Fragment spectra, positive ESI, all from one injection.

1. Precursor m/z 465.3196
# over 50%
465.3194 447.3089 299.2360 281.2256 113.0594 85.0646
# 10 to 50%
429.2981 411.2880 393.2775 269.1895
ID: Composition C27H45O6+; not identified further. Retention time: 283 s.
Peak formulas, by exact mass: 465.3194 C27H45O6+ precursor; 447.3089 C27H43O5+ loss of H2O; 429.2981 C27H41O4+ loss of 2 H2O; 411.2880 C27H39O3+ loss of 3 H2O; 393.2775 C27H37O2+ loss of H8O4; 299.2360 C21H31O+; 113.0594 C6H9O2+; 85.0646 C5H9O+

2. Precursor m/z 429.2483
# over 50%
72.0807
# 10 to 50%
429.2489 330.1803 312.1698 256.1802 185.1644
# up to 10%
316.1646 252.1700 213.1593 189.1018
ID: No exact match. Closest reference: Tentoxin, CC(C)CC1NC(=O)C(C)N(C)C(=O)CNC(=O)C(=Cc2ccccc2)N(C)C1=O ([M+H]+ 415.2340), shifted by +14.0157 (+CH2). So [M+H]+ of C23H32N4O4. The scaffold is a hypothesis. Retention time: 290 s.
Peak formulas, by exact mass: 429.2489 C23H33N4O4+ precursor; 330.1803 C18H24N3O3+ loss of C5H9NO; 316.1646 C17H22N3O3+; 312.1698 C18H22N3O2+; 256.1802 C16H22N3+; 252.1700 C13H22N3O2+; 213.1593 C11H21N2O2+; 189.1018 C11H13N2O+; 185.1644 C10H21N2O+; 72.0807 C4H10N+

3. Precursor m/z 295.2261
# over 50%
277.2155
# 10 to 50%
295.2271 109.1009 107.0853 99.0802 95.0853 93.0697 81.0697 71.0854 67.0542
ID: Composition C18H31O3+; not identified further. Retention time: 280 s.
Peak formulas, by exact mass: 295.2271 C18H31O3+ precursor; 277.2155 C18H29O2+ loss of H2O; 109.1009 C8H13+; 107.0853 C8H11+; 99.0802 C6H11O+; 95.0853 C7H11+; 93.0697 C7H9+; 81.0697 C6H9+; 71.0854 C5H11+; 67.0542 C5H7+

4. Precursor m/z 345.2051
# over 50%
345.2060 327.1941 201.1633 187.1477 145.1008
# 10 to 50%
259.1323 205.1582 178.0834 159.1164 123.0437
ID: Composition C21H29O4+; not identified further. Retention time: 287 s.
Peak formulas, by exact mass: 345.2060 C21H29O4+ precursor; 327.1941 C21H27O3+ loss of H2O; 259.1323 C16H19O3+ loss of C5H10O; 205.1582 C14H21O+; 201.1633 C15H21+; 187.1477 C14H19+; 159.1164 C12H15+; 145.1008 C11H13+; 123.0437 C7H7O2+

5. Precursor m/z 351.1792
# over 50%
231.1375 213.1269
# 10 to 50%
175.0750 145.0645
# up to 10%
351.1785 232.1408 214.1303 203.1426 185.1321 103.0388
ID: C19H27O6+; most likely C19H26O6 as [M+H]+. No structure assigned. Retention time: 287 s.
Peak formulas, by exact mass: 351.1785 C19H27O6+ precursor; 231.1375 C15H19O2+; 213.1269 C15H17O+; 203.1426 C14H19O+; 175.0750 C11H11O2+; 145.0645 C10H9O+; 103.0388 C4H7O3+

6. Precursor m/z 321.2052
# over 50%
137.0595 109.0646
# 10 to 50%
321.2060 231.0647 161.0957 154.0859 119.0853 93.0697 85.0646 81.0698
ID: Composition C19H29O4+; not identified further. Retention time: 291 s.
Peak formulas, by exact mass: 321.2060 C19H29O4+ precursor; 161.0957 C11H13O+; 137.0595 C8H9O2+; 119.0853 C9H11+; 109.0646 C7H9O+; 93.0697 C7H9+; 85.0646 C5H9O+; 81.0698 C6H9+

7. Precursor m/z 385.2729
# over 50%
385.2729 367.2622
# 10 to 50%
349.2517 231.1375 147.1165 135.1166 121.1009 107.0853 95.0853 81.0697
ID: Composition C25H37O3+; not identified further. Retention time: 295 s.
Peak formulas, by exact mass: 385.2729 C25H37O3+ precursor; 367.2622 C25H35O2+ loss of H2O; 349.2517 C25H33O+ loss of 2 H2O; 231.1375 C15H19O2+; 147.1165 C11H15+; 135.1166 C10H15+; 107.0853 C8H11+; 95.0853 C7H11+; 81.0697 C6H9+

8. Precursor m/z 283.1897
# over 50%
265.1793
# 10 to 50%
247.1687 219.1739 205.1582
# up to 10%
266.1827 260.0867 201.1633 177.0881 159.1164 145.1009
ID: C16H27O4+; most likely C16H26O4 as [M+H]+. No structure assigned. Retention time: 280 s.
Peak formulas, by exact mass: 265.1793 C16H25O3+ loss of H2O; 247.1687 C16H23O2+ loss of 2 H2O; 219.1739 C15H23O+ loss of CH2O2 + H2O; 205.1582 C14H21O+ loss of C2H6O3; 201.1633 C15H21+ loss of CH6O4; 145.1009 C11H13+

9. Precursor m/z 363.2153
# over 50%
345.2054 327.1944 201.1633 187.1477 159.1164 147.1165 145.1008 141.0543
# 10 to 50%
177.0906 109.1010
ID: Composition C21H31O5+; not identified further. Retention time: 278 s.
Peak formulas, by exact mass: 345.2054 C21H29O4+ loss of H2O; 327.1944 C21H27O3+ loss of 2 H2O; 201.1633 C15H21+; 187.1477 C14H19+; 177.0906 C11H13O2+; 159.1164 C12H15+; 147.1165 C11H15+; 145.1008 C11H13+; 141.0543 C7H9O3+; 109.1010 C8H13+

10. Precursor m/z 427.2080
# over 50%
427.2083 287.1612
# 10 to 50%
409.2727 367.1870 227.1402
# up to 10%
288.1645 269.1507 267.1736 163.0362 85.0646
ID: C23H32NaO6+; most likely C23H32O6 as [M+Na]+. No structure assigned. Retention time: 298 s.
Peak formulas, by exact mass: 427.2083 C23H32NaO6+ precursor; 367.1870 C21H28NaO4+ loss of C2H4O2; 287.1612 C16H24NaO3+; 269.1507 C16H22NaO2+; 267.1736 C19H23O+; 227.1402 C14H20NaO+; 163.0362 C7H8NaO3+; 85.0646 C5H9O+

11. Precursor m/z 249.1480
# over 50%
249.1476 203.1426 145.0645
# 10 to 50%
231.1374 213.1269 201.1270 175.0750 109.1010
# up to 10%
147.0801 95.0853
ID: C15H21O3+; most likely C15H20O3 as [M+H]+. No structure assigned. Retention time: 283 s.
Peak formulas, by exact mass: 249.1476 C15H21O3+ precursor; 231.1374 C15H19O2+ loss of H2O; 213.1269 C15H17O+ loss of 2 H2O; 203.1426 C14H19O+ loss of CH2O2; 201.1270 C14H17O+ loss of CH4O2; 175.0750 C11H11O2+ loss of C4H10O; 147.0801 C10H11O+; 145.0645 C10H9O+; 109.1010 C8H13+; 95.0853 C7H11+

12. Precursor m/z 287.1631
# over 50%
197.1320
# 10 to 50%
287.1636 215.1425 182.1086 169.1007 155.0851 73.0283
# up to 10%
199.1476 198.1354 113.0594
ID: Composition C18H23O3+; not identified further. Retention time: 277 s.
Peak formulas, by exact mass: 287.1636 C18H23O3+ precursor; 215.1425 C15H19O+ loss of C3H4O2; 199.1476 C15H19+ loss of C3H4O3; 197.1320 C15H17+ loss of C3H6O3; 182.1086 C14H14+•; 169.1007 C13H13+; 155.0851 C12H11+; 113.0594 C6H9O2+; 73.0283 C3H5O2+

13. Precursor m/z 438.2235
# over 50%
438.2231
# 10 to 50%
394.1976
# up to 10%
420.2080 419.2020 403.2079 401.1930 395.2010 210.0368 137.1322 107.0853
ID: C24H33NNaO5+; most likely C24H33NO5 as [M+Na]+. No structure assigned. Retention time: 292 s.
Peak formulas, by exact mass: 438.2231 C24H33NNaO5+ precursor; 394.1976 C22H29NNaO4+ loss of C2H4O; 210.0368 C7H9NNaO5+; 137.1322 C10H17+; 107.0853 C8H11+

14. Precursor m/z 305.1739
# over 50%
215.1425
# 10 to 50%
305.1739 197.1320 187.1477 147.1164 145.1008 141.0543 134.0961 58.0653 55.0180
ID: Composition C18H25O4+; not identified further. Retention time: 278 s.
Peak formulas, by exact mass: 305.1739 C18H25O4+ precursor; 215.1425 C15H19O+ loss of C3H6O3; 197.1320 C15H17+; 187.1477 C14H19+; 147.1164 C11H15+; 145.1008 C11H13+; 141.0543 C7H9O3+; 55.0180 C3H3O+

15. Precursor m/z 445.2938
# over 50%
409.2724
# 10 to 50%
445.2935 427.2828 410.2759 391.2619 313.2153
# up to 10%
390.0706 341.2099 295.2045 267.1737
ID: Composition C27H41O5+; not identified further. Retention time: 284 s.
Peak formulas, by exact mass: 445.2935 C27H41O5+ precursor; 427.2828 C27H39O4+ loss of H2O; 409.2724 C27H37O3+ loss of 2 H2O; 391.2619 C27H35O2+ loss of 3 H2O; 341.2099 C22H29O3+; 313.2153 C21H29O2+; 295.2045 C21H27O+; 267.1737 C19H23O+

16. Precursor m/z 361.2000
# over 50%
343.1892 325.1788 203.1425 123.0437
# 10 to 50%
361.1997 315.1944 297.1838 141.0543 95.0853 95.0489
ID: Composition C21H29O5+; not identified further. Retention time: 279 s.
Peak formulas, by exact mass: 361.1997 C21H29O5+ precursor; 343.1892 C21H27O4+ loss of H2O; 325.1788 C21H25O3+ loss of 2 H2O; 315.1944 C20H27O3+ loss of CH2O2; 297.1838 C20H25O2+ loss of CH2O2 + H2O; 203.1425 C14H19O+; 141.0543 C7H9O3+; 123.0437 C7H7O2+; 95.0853 C7H11+; 95.0489 C6H7O+

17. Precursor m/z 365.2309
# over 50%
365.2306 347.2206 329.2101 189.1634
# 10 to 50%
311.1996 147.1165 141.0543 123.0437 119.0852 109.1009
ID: Composition C21H33O5+; not identified further. Retention time: 277 s.
Peak formulas, by exact mass: 365.2306 C21H33O5+ precursor; 347.2206 C21H31O4+ loss of H2O; 329.2101 C21H29O3+ loss of 2 H2O; 311.1996 C21H27O2+ loss of 3 H2O; 189.1634 C14H21+; 147.1165 C11H15+; 141.0543 C7H9O3+; 123.0437 C7H7O2+; 119.0852 C9H11+; 109.1009 C8H13+

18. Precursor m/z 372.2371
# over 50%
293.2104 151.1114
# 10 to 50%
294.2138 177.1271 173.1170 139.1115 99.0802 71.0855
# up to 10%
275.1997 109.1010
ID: Composition C19H34NO6+; not identified further. Another ion of the same compound would help confirm this. Retention time: 295 s.
Peak formulas, by exact mass: 293.2104 C18H29O3+ loss of CH5NO3; 275.1997 C18H27O2+ loss of CH7NO4; 177.1271 C12H17O+; 173.1170 C9H17O3+; 151.1114 C10H15O+; 139.1115 C9H15O+; 109.1010 C8H13+; 99.0802 C6H11O+; 71.0855 C5H11+

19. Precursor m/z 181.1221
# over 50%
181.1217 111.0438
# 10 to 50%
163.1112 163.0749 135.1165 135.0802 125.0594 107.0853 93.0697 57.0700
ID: Composition C11H17O2+; not identified further. Retention time: 288 s.
Peak formulas, by exact mass: 181.1217 C11H17O2+ precursor; 163.1112 C11H15O+ loss of H2O; 135.1165 C10H15+ loss of CH2O2; 135.0802 C9H11O+ loss of C2H6O; 125.0594 C7H9O2+ loss of C4H8; 111.0438 C6H7O2+ loss of C5H10; 107.0853 C8H11+ loss of C3H6O2; 93.0697 C7H9+ loss of C4H8O2; 57.0700 C4H9+

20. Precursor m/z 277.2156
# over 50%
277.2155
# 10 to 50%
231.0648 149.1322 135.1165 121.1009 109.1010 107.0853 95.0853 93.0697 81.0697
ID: Composition C18H29O2+; not identified further. Retention time: 295 s.
Peak formulas, by exact mass: 277.2155 C18H29O2+ precursor; 149.1322 C11H17+; 135.1165 C10H15+; 109.1010 C8H13+; 107.0853 C8H11+; 95.0853 C7H11+; 93.0697 C7H9+; 81.0697 C6H9+

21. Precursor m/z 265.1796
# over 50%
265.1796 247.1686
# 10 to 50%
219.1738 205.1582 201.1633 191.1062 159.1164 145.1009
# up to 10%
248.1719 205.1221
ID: Composition C16H25O3+; not identified further. Retention time: 280 s.
Peak formulas, by exact mass: 265.1796 C16H25O3+ precursor; 247.1686 C16H23O2+ loss of H2O; 219.1738 C15H23O+ loss of CH2O2; 205.1582 C14H21O+ loss of C2H4O2; 205.1221 C13H17O2+ loss of C3H8O; 201.1633 C15H21+ loss of CH2O2 + H2O; 191.1062 C12H15O2+ loss of C4H10O; 159.1164 C12H15+; 145.1009 C11H13+

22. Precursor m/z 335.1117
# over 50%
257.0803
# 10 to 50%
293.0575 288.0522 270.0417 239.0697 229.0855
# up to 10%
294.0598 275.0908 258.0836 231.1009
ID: C17H19O7+; most likely C17H18O7 as [M+H]+. No structure assigned. Retention time: 284 s.
Peak formulas, by exact mass: 275.0908 C15H15O5+ loss of C2H4O2; 257.0803 C15H13O4+ loss of C2H6O3; 239.0697 C15H11O3+ loss of C2H8O4; 231.1009 C14H15O3+; 229.0855 C14H13O3+

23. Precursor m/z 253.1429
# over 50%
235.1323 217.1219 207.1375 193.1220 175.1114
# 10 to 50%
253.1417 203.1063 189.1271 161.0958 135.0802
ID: C14H21O4+; most likely C14H20O4 as [M+H]+. No structure assigned. Retention time: 292 s.
Peak formulas, by exact mass: 253.1417 C14H21O4+ precursor; 235.1323 C14H19O3+ loss of H2O; 217.1219 C14H17O2+ loss of 2 H2O; 207.1375 C13H19O2+ loss of CH2O2; 203.1063 C13H15O2+ loss of CH6O2; 193.1220 C12H17O2+ loss of C2H4O2; 189.1271 C13H17O+ loss of CH2O2 + H2O; 175.1114 C12H15O+ loss of C2H6O3; 161.0958 C11H13O+ loss of C3H8O3; 135.0802 C9H11O+

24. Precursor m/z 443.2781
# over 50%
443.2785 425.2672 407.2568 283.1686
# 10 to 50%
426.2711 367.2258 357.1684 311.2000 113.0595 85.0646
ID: Composition C27H39O5+; not identified further. Retention time: 297 s.
Peak formulas, by exact mass: 443.2785 C27H39O5+ precursor; 425.2672 C27H37O4+ loss of H2O; 407.2568 C27H35O3+ loss of 2 H2O; 367.2258 C24H31O3+ loss of C3H8O2; 357.1684 C21H25O5+ loss of C6H14; 311.2000 C21H27O2+; 283.1686 C19H23O2+; 113.0595 C6H9O2+; 85.0646 C5H9O+

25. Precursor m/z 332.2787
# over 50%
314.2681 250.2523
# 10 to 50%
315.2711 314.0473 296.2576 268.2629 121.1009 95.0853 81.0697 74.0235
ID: C18H38NO4+; most likely C18H37NO4 as [M+H]+. No structure assigned. Retention time: 294 s.
Candidates for C18H37NO4 [M+H]+, with the chance of each: Simplifungin, CCCCCCC(O)CCCCCCCCC(O)C(N)C(=O)O 10%; CCCCCCCCCCCCCC(O)CC(O)C(N)C(=O)O (in silico) 3%; none of these 87%
Peak formulas, by exact mass: 314.2681 C18H36NO3+ loss of H2O; 296.2576 C18H34NO2+ loss of 2 H2O; 268.2629 C17H34NO+ loss of CH2O2 + H2O; 250.2523 C17H32N+ loss of CH6O4; 95.0853 C7H11+; 81.0697 C6H9+; 74.0235 C2H4NO2+

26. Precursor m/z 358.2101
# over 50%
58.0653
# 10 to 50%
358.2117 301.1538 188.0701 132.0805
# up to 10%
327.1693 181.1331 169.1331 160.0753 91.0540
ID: Best ion formula, uncertain: C20H28N3O3+. Retention time: 276 s.
Peak formulas, by exact mass: 358.2117 C20H28N3O3+ precursor; 327.1693 C19H23N2O3+ loss of CH5N; 301.1538 C17H21N2O3+ loss of C3H7N; 188.0701 C11H10NO2+; 181.1331 C10H17N2O+; 169.1331 C9H17N2O+; 160.0753 C10H10NO+; 132.0805 C9H10N+; 91.0540 C7H7+; 58.0653 C3H8N+

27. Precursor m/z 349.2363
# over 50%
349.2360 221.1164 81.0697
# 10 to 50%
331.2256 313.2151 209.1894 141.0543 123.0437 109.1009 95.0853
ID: Composition C21H33O4+; not identified further. Retention time: 290 s.
Peak formulas, by exact mass: 349.2360 C21H33O4+ precursor; 331.2256 C21H31O3+ loss of H2O; 313.2151 C21H29O2+ loss of 2 H2O; 221.1164 C13H17O3+; 209.1894 C14H25O+; 141.0543 C7H9O3+; 123.0437 C7H7O2+; 109.1009 C8H13+; 95.0853 C7H11+; 81.0697 C6H9+

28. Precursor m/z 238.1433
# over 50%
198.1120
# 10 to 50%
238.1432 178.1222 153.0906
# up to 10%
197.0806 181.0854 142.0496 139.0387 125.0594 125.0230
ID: Composition C13H20NO3+; not identified further. Retention time: 292 s.
Peak formulas, by exact mass: 238.1432 C13H20NO3+ precursor; 198.1120 C10H16NO3+ loss of C3H4; 181.0854 C10H13O3+ loss of C3H7N; 178.1222 C11H16NO+ loss of C2H4O2; 153.0906 C9H13O2+ loss of C4H7NO; 125.0230 C6H5O3+

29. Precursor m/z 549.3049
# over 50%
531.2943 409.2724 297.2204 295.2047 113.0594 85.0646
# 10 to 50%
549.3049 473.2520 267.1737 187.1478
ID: Composition C30H45O9+; not identified further. Retention time: 287 s.
Peak formulas, by exact mass: 549.3049 C30H45O9+ precursor; 531.2943 C30H43O8+ loss of H2O; 473.2520 C27H37O7+ loss of C3H8O2; 409.2724 C27H37O3+; 297.2204 C21H29O+; 295.2047 C21H27O+; 267.1737 C19H23O+; 187.1478 C14H19+; 113.0594 C6H9O2+; 85.0646 C5H9O+

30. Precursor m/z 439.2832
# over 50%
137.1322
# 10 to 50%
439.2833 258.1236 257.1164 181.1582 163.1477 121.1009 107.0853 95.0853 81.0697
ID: Composition C28H39O4+; not identified further. Retention time: 288 s.
Peak formulas, by exact mass: 439.2833 C28H39O4+ precursor; 258.1236 C16H18O3+•; 257.1164 C16H17O3+; 181.1582 C12H21O+; 163.1477 C12H19+; 137.1322 C10H17+; 107.0853 C8H11+; 95.0853 C7H11+; 81.0697 C6H9+

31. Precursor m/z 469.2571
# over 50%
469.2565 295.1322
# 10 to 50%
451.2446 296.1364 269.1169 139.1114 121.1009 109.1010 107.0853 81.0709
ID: Composition C28H37O6+; not identified further. Retention time: 290 s.
Peak formulas, by exact mass: 469.2565 C28H37O6+ precursor; 295.1322 C19H19O3+; 269.1169 C17H17O3+; 139.1114 C9H15O+; 109.1010 C8H13+; 107.0853 C8H11+

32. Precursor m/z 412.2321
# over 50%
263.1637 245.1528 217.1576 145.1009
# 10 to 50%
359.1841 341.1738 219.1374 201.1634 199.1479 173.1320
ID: Composition C21H34NO7+; not identified further. Retention time: 293 s.
Peak formulas, by exact mass: 359.1841 C21H27O5+ loss of 2 H2O + NH3; 341.1738 C21H25O4+ loss of H9NO3; 263.1637 C16H23O3+; 245.1528 C16H21O2+; 219.1374 C14H19O2+; 217.1576 C15H21O+; 201.1634 C15H21+; 199.1479 C15H19+; 173.1320 C13H17+; 145.1009 C11H13+

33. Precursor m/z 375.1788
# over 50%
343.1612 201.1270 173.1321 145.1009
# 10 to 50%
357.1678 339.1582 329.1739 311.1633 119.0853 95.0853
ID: Composition C21H27O6+; not identified further. Retention time: 298 s.
Peak formulas, by exact mass: 357.1678 C21H25O5+ loss of H2O; 339.1582 C21H23O4+ loss of 2 H2O; 329.1739 C20H25O4+ loss of CH2O2; 311.1633 C20H23O3+ loss of CH2O2 + H2O; 201.1270 C14H17O+; 173.1321 C13H17+; 145.1009 C11H13+; 119.0853 C9H11+; 95.0853 C7H11+

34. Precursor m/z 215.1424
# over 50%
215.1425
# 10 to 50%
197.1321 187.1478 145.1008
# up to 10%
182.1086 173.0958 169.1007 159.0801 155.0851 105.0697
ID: Composition C15H19O+; not identified further. Retention time: 278 s.
Peak formulas, by exact mass: 215.1425 C15H19O+ precursor; 197.1321 C15H17+ loss of H2O; 187.1478 C14H19+ loss of CO; 182.1086 C14H14+•; 173.0958 C12H13O+ loss of C3H6; 169.1007 C13H13+ loss of C2H6O; 159.0801 C11H11O+ loss of C4H8; 155.0851 C12H11+ loss of C3H8O; 145.1008 C11H13+ loss of C4H6O; 105.0697 C8H9+

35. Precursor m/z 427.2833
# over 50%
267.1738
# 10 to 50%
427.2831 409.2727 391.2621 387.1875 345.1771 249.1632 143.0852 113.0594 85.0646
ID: Formula only (level 4): ion C27H39O4+; adduct uncertain. Retention time: 285 s.
Peak formulas, by exact mass: 427.2831 C27H39O4+ precursor; 409.2727 C27H37O3+ loss of H2O; 391.2621 C27H35O2+ loss of 2 H2O; 267.1738 C19H23O+; 249.1632 C19H21+; 143.0852 C11H11+; 113.0594 C6H9O2+; 85.0646 C5H9O+

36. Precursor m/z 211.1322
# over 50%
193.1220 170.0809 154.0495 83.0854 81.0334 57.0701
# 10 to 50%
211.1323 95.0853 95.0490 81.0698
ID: Composition C12H19O3+; not identified further. Retention time: 294 s.
Peak formulas, by exact mass: 211.1323 C12H19O3+ precursor; 193.1220 C12H17O2+ loss of H2O; 95.0853 C7H11+; 95.0490 C6H7O+; 83.0854 C6H11+; 81.0698 C6H9+; 81.0334 C5H5O+; 57.0701 C4H9+

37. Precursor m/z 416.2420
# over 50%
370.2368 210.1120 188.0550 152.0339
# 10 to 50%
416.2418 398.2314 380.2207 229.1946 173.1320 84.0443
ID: C24H34NO5+; most likely C24H33NO5 as [M+H]+. No structure assigned. Retention time: 294 s.
Peak formulas, by exact mass: 416.2418 C24H34NO5+ precursor; 398.2314 C24H32NO4+ loss of H2O; 380.2207 C24H30NO3+ loss of 2 H2O; 370.2368 C23H32NO3+ loss of CH2O2; 229.1946 C17H25+; 210.1120 C11H16NO3+; 188.0550 C7H10NO5+; 173.1320 C13H17+; 152.0339 C7H6NO3+; 84.0443 C4H6NO+

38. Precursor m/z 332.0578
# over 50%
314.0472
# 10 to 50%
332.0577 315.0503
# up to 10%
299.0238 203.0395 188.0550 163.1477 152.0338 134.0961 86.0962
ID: Best ion formula, uncertain: C16H14NO5S+. Retention time: 279 s.
Candidates for C16H13NO5S [M+H]+, with the chance of each: Altenusinoide B, COc1cc(O)c(C(=O)O)c(-c2cc(O)c3ncsc3c2C)c1 16%; Altenusinoide A, COc1cc(O)c(C(=O)O)c(-c2c(C)cc(O)c3ncsc23)c1 10%; none of these 74%
Peak formulas, by exact mass: 332.0577 C16H14NO5S+ precursor; 314.0472 C16H12NO4S+ loss of H2O

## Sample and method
Organism or sample type: Alternaria
Instrument: Q Exactive
Preparation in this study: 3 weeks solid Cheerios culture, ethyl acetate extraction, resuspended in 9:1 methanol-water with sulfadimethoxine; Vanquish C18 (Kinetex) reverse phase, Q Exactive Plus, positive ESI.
Time: 3 weeks
Method: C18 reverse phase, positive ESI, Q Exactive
Extract: ethyl acetate
Material: fungal culture extract
Study: Chemical and Genetic Fungal Diversity
MassIVE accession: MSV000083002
